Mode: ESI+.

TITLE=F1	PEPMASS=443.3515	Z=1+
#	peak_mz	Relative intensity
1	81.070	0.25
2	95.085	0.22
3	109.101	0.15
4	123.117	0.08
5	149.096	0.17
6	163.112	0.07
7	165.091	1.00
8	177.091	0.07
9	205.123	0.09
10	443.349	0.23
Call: Ion formula C29H47O3+; adduct and structure open. Likely class: Prenol lipids. (p = 1.00). It comes off at 7.0 min.
Peak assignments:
  443.349 C29H47O3+ (precursor)
  205.123 C13H17O2+
  177.091 C11H13O2+
  165.091 C10H13O2+
  163.112 C11H15O+
  149.096 C10H13O+
  123.117 C9H15+
  109.101 C8H13+
  95.085 C7H11+
  81.070 C6H9+

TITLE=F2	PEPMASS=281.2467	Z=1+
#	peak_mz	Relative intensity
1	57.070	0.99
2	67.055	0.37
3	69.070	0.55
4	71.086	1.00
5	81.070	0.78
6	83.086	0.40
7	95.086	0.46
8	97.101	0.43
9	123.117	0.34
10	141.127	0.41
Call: Ion formula C18H33O2+; adduct and structure open. Likely class: Fatty Acyls. (p = 1.00). It comes off at 7.0 min.
Peak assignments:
  141.127 C9H17O+
  123.117 C9H15+
  97.101 C7H13+
  95.086 C7H11+
  83.086 C6H11+
  81.070 C6H9+
  71.086 C5H11+
  69.070 C5H9+
  67.055 C5H7+
  57.070 C4H9+

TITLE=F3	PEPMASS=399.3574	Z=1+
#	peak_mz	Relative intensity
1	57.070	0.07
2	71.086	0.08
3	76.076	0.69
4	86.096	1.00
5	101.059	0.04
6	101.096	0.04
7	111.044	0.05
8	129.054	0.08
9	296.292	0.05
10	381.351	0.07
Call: Likely formula C23H46N2O3 ([M+H]+, ion C23H47N2O3+). Likely class: Carboxylic acids and derivatives. (p = 0.92). It comes off at 7.0 min.
Peak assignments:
  129.054 C6H9O3+
  111.044 C6H7O2+
  101.096 C6H13O+
  101.059 C5H9O2+
  86.096 C5H12N+
  76.076 C3H10NO+
  71.086 C5H11+
  57.070 C4H9+

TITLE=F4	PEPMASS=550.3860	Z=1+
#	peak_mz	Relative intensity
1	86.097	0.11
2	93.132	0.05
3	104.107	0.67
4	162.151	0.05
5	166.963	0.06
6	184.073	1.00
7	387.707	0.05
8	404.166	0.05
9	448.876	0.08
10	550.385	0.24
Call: [M+H]+ of LPC 20:1, C28H56NO7P (rule-based lipid annotation). It comes off at 7.1 min.
Peak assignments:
  550.385 C28H57NO7P+ (precursor)
  184.073 C5H15NO4P+
  104.107 C5H14NO+
  86.097 C5H12N+

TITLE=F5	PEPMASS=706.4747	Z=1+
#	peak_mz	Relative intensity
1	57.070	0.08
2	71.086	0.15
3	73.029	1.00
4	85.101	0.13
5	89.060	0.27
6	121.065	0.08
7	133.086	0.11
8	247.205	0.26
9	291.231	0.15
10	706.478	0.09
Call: Likely formula C36H64O12 ([M+NH4]+, ion C36H68NO12+). (p = 0.90). It comes off at 7.1 min.
Peak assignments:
  706.478 C36H68NO12+ (precursor)
  291.231 C19H31O2+
  247.205 C17H27O+
  133.086 C6H13O3+
  121.065 C8H9O+
  89.060 C4H9O2+
  85.101 C6H13+
  73.029 C3H5O2+
  71.086 C5H11+
  57.070 C4H9+
Structure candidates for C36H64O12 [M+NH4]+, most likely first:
  CCCCCCCCCc1ccc(OCCOCCOCCOCCOCCOCCOCCOCCOCCOCCOC=O)cc1 (in silico) 15%
  CCCCCCCCCc1ccc(OCCOCCOCCOCCOCCOCCOCCOCCOCCOCC(=O)OC)cc1 8%
  CCCCCCCCCc1ccc(OCCOCCOCCOCCOCCOCCOCCOCCOCCOCCC(=O)O)cc1 7%
  other 70%

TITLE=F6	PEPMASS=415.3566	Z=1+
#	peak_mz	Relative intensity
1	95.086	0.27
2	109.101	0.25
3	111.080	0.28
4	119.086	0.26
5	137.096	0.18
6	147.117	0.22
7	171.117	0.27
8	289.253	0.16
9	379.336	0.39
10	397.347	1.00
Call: Likely formula C28H46O2 ([M+H]+, ion C28H47O2+). Likely class: Steroids and steroid derivatives. (p = 0.88). It comes off at 7.3 min.
Peak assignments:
  397.347 C28H45O+ (H2O lost)
  379.336 C28H43+ (2 H2O lost)
  289.253 C20H33O+
  171.117 C13H15+
  147.117 C11H15+
  137.096 C9H13O+
  119.086 C9H11+
  111.080 C7H11O+
  109.101 C8H13+
  95.086 C7H11+

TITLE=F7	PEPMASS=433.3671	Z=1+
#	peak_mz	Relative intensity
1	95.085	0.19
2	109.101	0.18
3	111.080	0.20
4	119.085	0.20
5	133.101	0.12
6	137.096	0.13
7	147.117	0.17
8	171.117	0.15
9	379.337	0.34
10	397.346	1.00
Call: Likely formula C28H48O3 ([M+H]+, ion C28H49O3+). Likely class: Steroids and steroid derivatives. (p = 0.85). It comes off at 7.3 min.
Peak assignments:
  397.346 C28H45O+ (2 H2O lost)
  379.337 C28H43+ (3 H2O lost)
  171.117 C13H15+
  147.117 C11H15+
  137.096 C9H13O+
  133.101 C10H13+
  119.085 C9H11+
  111.080 C7H11O+
  109.101 C8H13+
  95.085 C7H11+

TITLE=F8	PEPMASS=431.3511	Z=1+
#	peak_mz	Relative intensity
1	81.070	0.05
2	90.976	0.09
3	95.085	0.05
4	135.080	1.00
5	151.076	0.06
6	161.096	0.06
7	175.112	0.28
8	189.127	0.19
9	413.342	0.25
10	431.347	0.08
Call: Ion formula C28H47O3+; adduct and structure open. (p = 0.99). It comes off at 7.3 min.
Peak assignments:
  431.347 C28H47O3+ (precursor)
  413.342 C28H45O2+ (H2O lost)
  189.127 C13H17O+
  175.112 C12H15O+
  161.096 C11H13O+
  151.076 C9H11O2+
  135.080 C9H11O+
  95.085 C7H11+
  81.070 C6H9+

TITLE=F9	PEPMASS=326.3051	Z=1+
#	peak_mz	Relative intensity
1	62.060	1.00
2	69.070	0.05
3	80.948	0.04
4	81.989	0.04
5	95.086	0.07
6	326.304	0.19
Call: NAE 18:1, C20H39NO2, [M+H]+; N-acylethanolamine by its class-specific fragments. It comes off at 7.3 min.
Peak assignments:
  326.304 C20H40NO2+ (precursor)
  95.086 C7H11+
  69.070 C5H9+
  62.060 C2H8NO+

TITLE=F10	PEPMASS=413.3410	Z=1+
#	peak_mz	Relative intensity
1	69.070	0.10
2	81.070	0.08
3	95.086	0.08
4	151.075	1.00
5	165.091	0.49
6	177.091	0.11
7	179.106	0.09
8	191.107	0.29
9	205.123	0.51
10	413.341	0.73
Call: Ion formula C28H45O2+; adduct and structure open. Likely class: Prenol lipids. (p = 0.99). It comes off at 7.6 min.
Peak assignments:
  413.341 C28H45O2+ (precursor)
  205.123 C13H17O2+
  191.107 C12H15O2+
  179.106 C11H15O2+
  177.091 C11H13O2+
  165.091 C10H13O2+
  151.075 C9H11O2+
  95.086 C7H11+
  81.070 C6H9+
  69.070 C5H9+

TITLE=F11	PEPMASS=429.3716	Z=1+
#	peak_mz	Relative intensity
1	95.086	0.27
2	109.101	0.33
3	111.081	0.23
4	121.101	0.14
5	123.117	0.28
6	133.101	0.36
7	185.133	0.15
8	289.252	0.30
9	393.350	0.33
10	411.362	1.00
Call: Ion formula C29H49O2+; adduct and structure open. Likely class: Steroids and steroid derivatives. (p = 1.00). It comes off at 7.6 min.
Peak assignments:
  411.362 C29H47O+ (H2O lost)
  393.350 C29H45+ (2 H2O lost)
  289.252 C20H33O+
  185.133 C14H17+
  133.101 C10H13+
  123.117 C9H15+
  121.101 C9H13+
  111.081 C7H11O+
  109.101 C8H13+
  95.086 C7H11+

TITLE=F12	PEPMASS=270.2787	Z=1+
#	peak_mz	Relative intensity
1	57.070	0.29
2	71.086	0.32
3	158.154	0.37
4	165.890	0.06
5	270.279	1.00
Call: Likely formula C17H35NO ([M+H]+, ion C17H36NO+). (p = 0.97). It comes off at 7.7 min.
Peak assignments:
  270.279 C17H36NO+ (precursor)
  158.154 C9H20NO+
  71.086 C5H11+
  57.070 C4H9+
Structure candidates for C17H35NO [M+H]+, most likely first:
  N,N-bis(2-ethylhexyl)formamide, CCCCC(CC)CN(C=O)CC(CC)CCCC 28%
  N,N-dioctylformamide, CCCCCCCCN(C=O)CCCCCCCC 6%
  N-octylnonanamide, CCCCCCCCNC(=O)CCCCCCCC 4%
  other 62%

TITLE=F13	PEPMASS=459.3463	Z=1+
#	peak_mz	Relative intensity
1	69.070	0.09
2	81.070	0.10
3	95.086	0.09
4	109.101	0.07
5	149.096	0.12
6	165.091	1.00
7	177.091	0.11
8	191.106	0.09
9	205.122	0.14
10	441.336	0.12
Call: Ion formula C29H47O4+; adduct and structure open. Likely class: Prenol lipids. (p = 1.00). It comes off at 7.7 min.
Peak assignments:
  441.336 C29H45O3+ (H2O lost)
  205.122 C13H17O2+
  191.106 C12H15O2+
  177.091 C11H13O2+
  165.091 C10H13O2+
  149.096 C10H13O+
  109.101 C8H13+
  95.086 C7H11+
  81.070 C6H9+
  69.070 C5H9+

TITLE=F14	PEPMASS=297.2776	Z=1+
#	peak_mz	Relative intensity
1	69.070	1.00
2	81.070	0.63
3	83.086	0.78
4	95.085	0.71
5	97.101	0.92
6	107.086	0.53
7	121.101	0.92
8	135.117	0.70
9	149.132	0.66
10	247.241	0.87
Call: Ion formula C19H37O2+; adduct and structure open. Likely class: Fatty Acyls. (p = 1.00). It comes off at 7.8 min.
Peak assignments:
  247.241 C18H31+ (CH6O2 lost)
  149.132 C11H17+
  135.117 C10H15+
  121.101 C9H13+
  107.086 C8H11+
  97.101 C7H13+
  95.085 C7H11+
  83.086 C6H11+
  81.070 C6H9+
  69.070 C5H9+

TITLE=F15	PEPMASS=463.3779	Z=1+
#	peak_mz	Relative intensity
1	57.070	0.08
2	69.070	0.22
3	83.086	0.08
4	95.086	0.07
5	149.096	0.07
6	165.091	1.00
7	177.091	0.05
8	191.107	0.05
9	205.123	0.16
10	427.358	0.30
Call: Likely formula C29H50O4 ([M+H]+, ion C29H51O4+). Likely class: Prenol lipids. (p = 0.96). It comes off at 7.9 min.
Peak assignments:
  427.358 C29H47O2+ (2 H2O lost)
  205.123 C13H17O2+
  191.107 C12H15O2+
  177.091 C11H13O2+
  165.091 C10H13O2+
  149.096 C10H13O+
  95.086 C7H11+
  83.086 C6H11+
  69.070 C5H9+
  57.070 C4H9+
Structure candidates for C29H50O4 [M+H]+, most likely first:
  Cc1c(C)c2c(c(C)c1O)CCC(C)(CCCC(C)CCCC(C)(O)CCCC(C)(C)O)O2 45%
  Cc1c(C)c2c(c(C)c1O)CCC(C)(CCCC(C)CC(O)CC(C)CCCC(C)(C)O)O2 7%
  CC1=C(C)C(=O)C(CCC(C)(O)CCCC(C)CCCC(C)CCCC(C)CO)=C(C)C1=O 4%
  other 44%

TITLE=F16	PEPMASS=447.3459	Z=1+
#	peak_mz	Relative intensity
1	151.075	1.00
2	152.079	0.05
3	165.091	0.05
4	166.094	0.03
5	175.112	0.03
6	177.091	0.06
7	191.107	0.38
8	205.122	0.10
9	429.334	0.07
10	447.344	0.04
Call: Ion formula C28H47O4+; adduct and structure open. Likely class: Prenol lipids. (p = 1.00). It comes off at 8.1 min.
Peak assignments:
  447.344 C28H47O4+ (precursor)
  429.334 C28H45O3+ (H2O lost)
  205.122 C13H17O2+
  191.107 C12H15O2+
  177.091 C11H13O2+
  165.091 C10H13O2+
  151.075 C9H11O2+

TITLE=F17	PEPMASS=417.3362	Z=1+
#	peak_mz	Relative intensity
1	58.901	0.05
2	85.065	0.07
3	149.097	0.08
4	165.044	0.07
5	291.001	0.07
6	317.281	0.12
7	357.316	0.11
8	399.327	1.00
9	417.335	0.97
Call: Tentative composition C27H45O3+. (p = 0.88). It comes off at 8.4 min.
Peak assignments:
  417.335 C27H45O3+ (precursor)
  399.327 C27H43O2+ (H2O lost)
  357.316 C25H41O+ (C2H4O2 lost)
  149.097 C10H13O+
  85.065 C5H9O+

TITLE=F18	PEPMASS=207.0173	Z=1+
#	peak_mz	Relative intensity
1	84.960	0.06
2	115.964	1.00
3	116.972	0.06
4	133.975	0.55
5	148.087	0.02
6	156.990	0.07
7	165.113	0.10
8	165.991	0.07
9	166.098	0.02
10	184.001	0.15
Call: No confident match or formula. It comes off at 8.6 min.

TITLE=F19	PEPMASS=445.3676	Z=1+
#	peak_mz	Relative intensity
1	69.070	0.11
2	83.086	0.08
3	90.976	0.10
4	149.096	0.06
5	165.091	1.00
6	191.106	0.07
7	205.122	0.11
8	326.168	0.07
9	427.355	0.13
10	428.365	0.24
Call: Ion formula C29H49O3+; adduct and structure open. (p = 1.00). It comes off at 8.6 min.
Peak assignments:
  428.365 C29H48O2+•
  205.122 C13H17O2+
  191.106 C12H15O2+
  165.091 C10H13O2+
  149.096 C10H13O+
  83.086 C6H11+
  69.070 C5H9+

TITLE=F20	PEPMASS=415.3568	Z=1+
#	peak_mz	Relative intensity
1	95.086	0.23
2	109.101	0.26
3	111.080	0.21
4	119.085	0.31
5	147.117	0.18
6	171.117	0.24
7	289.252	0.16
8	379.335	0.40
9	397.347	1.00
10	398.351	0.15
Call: Likely formula C28H46O2 ([M+H]+, ion C28H47O2+). Likely class: Steroids and steroid derivatives. (p = 0.88). It comes off at 8.6 min.
Peak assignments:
  397.347 C28H45O+ (H2O lost)
  379.335 C28H43+ (2 H2O lost)
  289.252 C20H33O+
  171.117 C13H15+
  147.117 C11H15+
  119.085 C9H11+
  111.080 C7H11O+
  109.101 C8H13+
  95.086 C7H11+

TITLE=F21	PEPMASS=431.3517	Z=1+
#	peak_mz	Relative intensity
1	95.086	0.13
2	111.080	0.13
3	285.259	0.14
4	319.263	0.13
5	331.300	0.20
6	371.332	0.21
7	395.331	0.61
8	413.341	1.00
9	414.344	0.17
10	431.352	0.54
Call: Ion formula C28H47O3+; adduct and structure open. Likely class: Steroids and steroid derivatives. (p = 1.00). It comes off at 8.7 min.
Peak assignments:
  431.352 C28H47O3+ (precursor)
  413.341 C28H45O2+ (H2O lost)
  395.331 C28H43O+ (2 H2O lost)
  371.332 C26H43O+ (C2H4O2 lost)
  331.300 C23H39O+
  319.263 C21H35O2+
  285.259 C21H33+
  111.080 C7H11O+
  95.086 C7H11+

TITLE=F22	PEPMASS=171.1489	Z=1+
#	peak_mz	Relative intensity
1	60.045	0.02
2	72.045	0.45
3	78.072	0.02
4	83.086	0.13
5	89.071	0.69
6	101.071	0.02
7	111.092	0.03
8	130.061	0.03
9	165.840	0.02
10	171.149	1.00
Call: Likely formula C9H18N2O ([M+H]+, ion C9H19N2O+). (p = 0.90). It comes off at 8.8 min.
Peak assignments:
  171.149 C9H19N2O+ (precursor)
  111.092 C6H11N2+ (C3H8O lost)
  89.071 C3H9N2O+ (C6H10 lost)
  83.086 C6H11+ (C3H8N2O lost)
  72.045 C3H6NO+ (C6H13N lost)
Structure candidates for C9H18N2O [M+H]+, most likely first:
  3-Cyclohexyl-1,1-dimethylurea, CN(C)C(=O)NC1CCCCC1 28%
  other 72%

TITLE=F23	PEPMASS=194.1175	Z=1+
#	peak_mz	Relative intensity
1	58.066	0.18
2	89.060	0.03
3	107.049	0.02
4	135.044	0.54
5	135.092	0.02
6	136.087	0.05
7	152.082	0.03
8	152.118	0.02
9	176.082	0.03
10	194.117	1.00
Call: Ion formula C11H16NO2+; adduct and structure open. (p = 1.00). It comes off at 8.8 min.
Peak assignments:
  194.117 C11H16NO2+ (precursor)
  135.044 C8H7O2+ (C3H9N lost)
  107.049 C7H7O+ (C4H9NO lost)
  58.066 C3H8N+
Structure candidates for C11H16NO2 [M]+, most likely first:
  (4-carboxyphenyl)methyl-trimethylazanium, C[N+](C)(C)Cc1ccc(C(=O)O)cc1 41%
  other 59%

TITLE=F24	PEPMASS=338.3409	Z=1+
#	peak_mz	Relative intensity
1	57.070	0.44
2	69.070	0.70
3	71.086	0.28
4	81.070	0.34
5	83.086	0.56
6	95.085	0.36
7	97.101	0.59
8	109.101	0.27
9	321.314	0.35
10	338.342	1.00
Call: Lipid FA 22:1 amide (C22H43NO, [M+H]+), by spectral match. It comes off at 9.0 min.
Peak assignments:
  338.342 C22H44NO+ (precursor)
  321.314 C22H41O+ (NH3 lost)
  109.101 C8H13+
  97.101 C7H13+
  95.085 C7H11+
  83.086 C6H11+
  81.070 C6H9+
  71.086 C5H11+
  69.070 C5H9+
  57.070 C4H9+

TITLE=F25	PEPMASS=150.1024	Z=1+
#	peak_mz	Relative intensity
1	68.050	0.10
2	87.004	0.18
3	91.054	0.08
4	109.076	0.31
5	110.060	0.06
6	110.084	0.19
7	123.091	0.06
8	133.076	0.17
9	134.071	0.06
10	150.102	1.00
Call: Ion formula C8H12N3+; adduct and structure open. (p = 0.99). It comes off at 9.4 min.
Peak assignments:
  150.102 C8H12N3+ (precursor)
  134.071 C7H8N3+ (CH4 lost)
  133.076 C8H9N2+ (NH3 lost)
  123.091 C7H11N2+ (HCN lost)
  109.076 C6H9N2+ (C2H3N lost)
  91.054 C7H7+ (CH5N3 lost)
  68.050 C4H6N+ (C4H6N2 lost)

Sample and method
Organism or sample type: Rattus norvegicus
Acquired on: maXis
Preparation in this study: Fecal pellets (50 mg) extracted in 50% MeOH with bead homogenization, lyophilized and resuspended. Kinetex C18 UHPLC with a water/acetonitrile formic acid gradient, positive ESI, data-dependent MS/MS.
This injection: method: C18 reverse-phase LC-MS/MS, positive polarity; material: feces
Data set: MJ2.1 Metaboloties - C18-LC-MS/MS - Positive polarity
Keywords: MJ2.1 metabolites
